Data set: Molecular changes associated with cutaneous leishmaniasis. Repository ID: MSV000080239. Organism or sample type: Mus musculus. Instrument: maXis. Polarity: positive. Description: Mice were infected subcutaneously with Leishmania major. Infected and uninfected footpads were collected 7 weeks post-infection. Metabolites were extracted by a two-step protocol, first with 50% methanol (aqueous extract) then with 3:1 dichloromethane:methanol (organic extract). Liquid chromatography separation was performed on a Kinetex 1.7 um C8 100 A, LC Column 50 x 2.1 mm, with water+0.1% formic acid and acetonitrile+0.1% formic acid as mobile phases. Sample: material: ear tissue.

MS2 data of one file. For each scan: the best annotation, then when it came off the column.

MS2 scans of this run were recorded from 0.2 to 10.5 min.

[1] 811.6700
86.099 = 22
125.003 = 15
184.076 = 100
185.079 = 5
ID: SM 42:3;O2, C47H91N2O6P, [M+H]+; sphingomyelin by its class-specific fragments. RT 6.53 min.
Peak assignments: 184.076 C12H10NO+

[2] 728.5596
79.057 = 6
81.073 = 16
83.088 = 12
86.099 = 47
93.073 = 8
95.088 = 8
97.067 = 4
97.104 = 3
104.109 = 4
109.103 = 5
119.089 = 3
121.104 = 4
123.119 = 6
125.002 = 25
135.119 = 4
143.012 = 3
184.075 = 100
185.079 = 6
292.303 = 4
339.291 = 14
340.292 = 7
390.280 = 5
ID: Formula only (level 4): ion C41H79NO7P+; adduct uncertain. RT 6.32 min.
Peak assignments: 109.103 C8H13+ | 292.303 C20H38N+ | 339.291 C21H39O3+

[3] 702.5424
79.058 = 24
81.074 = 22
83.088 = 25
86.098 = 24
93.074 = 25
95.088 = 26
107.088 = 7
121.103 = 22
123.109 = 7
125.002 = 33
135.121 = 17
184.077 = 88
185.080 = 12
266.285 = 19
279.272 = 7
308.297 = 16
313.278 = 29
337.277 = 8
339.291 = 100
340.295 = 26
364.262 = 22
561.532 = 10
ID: Composition C39H77NO7P+; not identified further. (p = 1.00). RT 6.20 min.
Peak assignments: 184.077 C12H10NO+ | 266.285 C18H36N+ | 308.297 C20H38NO+ | 339.291 C21H39O3+

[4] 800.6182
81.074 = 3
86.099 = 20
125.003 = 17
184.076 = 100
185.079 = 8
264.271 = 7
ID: Ion C45H87NO8P+, likely [M+H]+ of C45H86NO8P; structure open. (p = 0.98). RT 6.81 min.
Peak assignments: 184.076 C12H10NO+ | 264.271 C18H34N+

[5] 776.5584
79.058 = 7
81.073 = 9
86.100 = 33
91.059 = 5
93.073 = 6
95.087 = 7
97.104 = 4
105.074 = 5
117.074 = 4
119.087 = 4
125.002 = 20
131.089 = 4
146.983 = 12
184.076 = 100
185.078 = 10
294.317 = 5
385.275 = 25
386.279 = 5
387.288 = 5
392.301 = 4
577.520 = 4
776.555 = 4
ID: Tentative composition C45H79NO7P+. RT 6.13 min.
Peak assignments: 119.087 C9H11+ | 146.983 C4H4O4P+ | 184.076 C12H10NO+ | 294.317 C20H40N+ | 387.288 C25H39O3+ | 577.520 C37H69O4+ | 776.555 C45H79NO7P+ (precursor)

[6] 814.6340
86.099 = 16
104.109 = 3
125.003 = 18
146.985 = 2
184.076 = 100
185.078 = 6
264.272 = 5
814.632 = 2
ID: Ion C46H89NO8P+, likely [M+H]+ of C46H88NO8P; structure open. (p = 0.98). RT 7.37 min.
Peak assignments: 184.076 C12H10NO+ | 814.632 C46H89NO8P+ (precursor)

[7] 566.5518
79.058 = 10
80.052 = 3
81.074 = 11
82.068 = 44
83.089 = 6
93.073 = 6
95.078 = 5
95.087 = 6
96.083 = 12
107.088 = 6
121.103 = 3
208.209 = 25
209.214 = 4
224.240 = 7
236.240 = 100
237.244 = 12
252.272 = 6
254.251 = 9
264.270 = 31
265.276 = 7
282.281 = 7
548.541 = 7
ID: Lipid: Cer 36:1;O2 (C36H71NO3, [M+H]+). RT 6.90 min.
Peak assignments: 254.251 C16H32NO+ | 264.270 C18H34N+ | 282.281 C18H36NO+ | 548.541 C36H70NO2+

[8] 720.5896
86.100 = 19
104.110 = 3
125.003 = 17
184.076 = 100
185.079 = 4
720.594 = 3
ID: Composition C40H83NO7P+; not identified further. (p = 1.00). RT 6.55 min.
Peak assignments: 184.076 C12H10NO+ | 720.594 C40H83NO7P+ (precursor)

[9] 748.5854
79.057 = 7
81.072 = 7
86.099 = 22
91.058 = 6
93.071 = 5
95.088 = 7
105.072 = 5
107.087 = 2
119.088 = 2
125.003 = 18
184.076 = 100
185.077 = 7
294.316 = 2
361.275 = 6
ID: [M+H]+ of PC 33:0, C41H82NO8P. (p = 0.96). RT 6.40 min.
Peak assignments: 93.071 C7H9+ | 184.076 C12H10NO+ | 361.275 C23H37O3+

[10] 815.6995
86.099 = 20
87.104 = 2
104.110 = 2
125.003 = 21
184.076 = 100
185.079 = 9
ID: [M+H]+ of SM 42:1;O2, C47H95N2O6P. (p = 0.94). RT 6.37 min.
Peak assignments: 184.076 C12H10NO+

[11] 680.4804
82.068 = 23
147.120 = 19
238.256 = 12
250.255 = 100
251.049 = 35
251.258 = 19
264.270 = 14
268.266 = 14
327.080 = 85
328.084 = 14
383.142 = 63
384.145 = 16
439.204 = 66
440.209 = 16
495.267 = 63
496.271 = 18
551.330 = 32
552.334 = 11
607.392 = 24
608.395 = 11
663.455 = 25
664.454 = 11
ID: Composition C42H67NO4P+; not identified further. Another ion of the same compound would help confirm this. (p = 0.93). RT 7.87 min.
Peak assignments: 250.255 C17H32N+ | 264.270 C18H34N+ | 268.266 C17H34NO+ | 383.142 C22H24O4P+ | 439.204 C26H32O4P+ | 495.267 C30H40O4P+ | 551.330 C34H48O4P+ | 607.392 C38H56O4P+ | 663.455 C42H64O4P+ | 664.454 C41H63NO4P+

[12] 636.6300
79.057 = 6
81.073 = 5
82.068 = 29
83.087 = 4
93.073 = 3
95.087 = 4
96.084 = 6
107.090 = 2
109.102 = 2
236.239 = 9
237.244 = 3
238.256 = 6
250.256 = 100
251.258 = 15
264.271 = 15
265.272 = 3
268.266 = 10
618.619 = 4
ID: Ion C41H82NO3+, likely [M+H]+ of C41H81NO3; structure open. (p = 0.91). RT 8.40 min.
Peak assignments: 236.239 C16H30N+ | 250.256 C17H32N+ | 264.271 C18H34N+ | 268.266 C17H34NO+ | 618.619 C41H80NO2+

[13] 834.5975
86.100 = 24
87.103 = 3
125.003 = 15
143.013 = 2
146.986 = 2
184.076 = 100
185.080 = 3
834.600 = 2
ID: [M+H]+ of PC 40:6, C48H84NO8P. (p = 0.98). RT 6.60 min.
Peak assignments: 184.076 C12H10NO+ | 834.600 C48H85NO8P+ (precursor)

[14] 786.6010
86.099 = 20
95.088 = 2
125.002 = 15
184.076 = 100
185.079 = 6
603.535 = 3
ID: Composition C44H85NO8P+; not identified further. Class: Glycerophospholipids. (p = 1.00). RT 6.82 min.
Peak assignments: 184.076 C12H10NO+

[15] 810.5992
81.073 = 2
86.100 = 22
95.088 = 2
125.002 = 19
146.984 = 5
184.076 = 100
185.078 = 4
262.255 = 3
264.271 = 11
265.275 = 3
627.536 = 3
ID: Ion C46H85NO8P+, likely [M+H]+ of C46H84NO8P; structure open. Class: Glycerophospholipids. (p = 0.92). RT 7.09 min.
Peak assignments: 146.984 C4H4O4P+ | 184.076 C12H10NO+ | 264.271 C18H34N+

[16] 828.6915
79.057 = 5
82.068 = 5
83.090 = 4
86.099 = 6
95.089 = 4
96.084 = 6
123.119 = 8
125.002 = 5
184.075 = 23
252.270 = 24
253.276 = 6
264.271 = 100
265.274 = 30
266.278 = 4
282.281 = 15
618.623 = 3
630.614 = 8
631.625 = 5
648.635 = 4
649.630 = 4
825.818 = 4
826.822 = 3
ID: Ion C48H94NO9+, likely [M+H]+ of C48H93NO9; structure open. Class: Sphingolipids. (p = 0.96). RT 7.30 min.
Candidates for C48H93NO9 [M+H]+, with the chance of each: CCCCCCCCCCCCCC=CC(O)C(COC1OC(CO)C(O)C(O)C1O)NC(=O)OCCCCCCCCCCCCCCCCCCCCCCC: 30% | something else: 70%
Peak assignments: 123.119 C9H15+ | 184.075 C12H10NO+ | 252.270 C17H34N+ | 264.271 C18H34N+ | 282.281 C18H36NO+ | 630.614 C42H80NO2+ | 648.635 C42H82NO3+ | 649.630 C46H81O+

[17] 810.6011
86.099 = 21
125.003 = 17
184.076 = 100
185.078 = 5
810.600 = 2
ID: [M+H]+ of PC 38:4, C46H84NO8P (rule-based lipid annotation). RT 5.96 min.
Peak assignments: 184.076 C12H10NO+ | 810.600 C46H85NO8P+ (precursor)
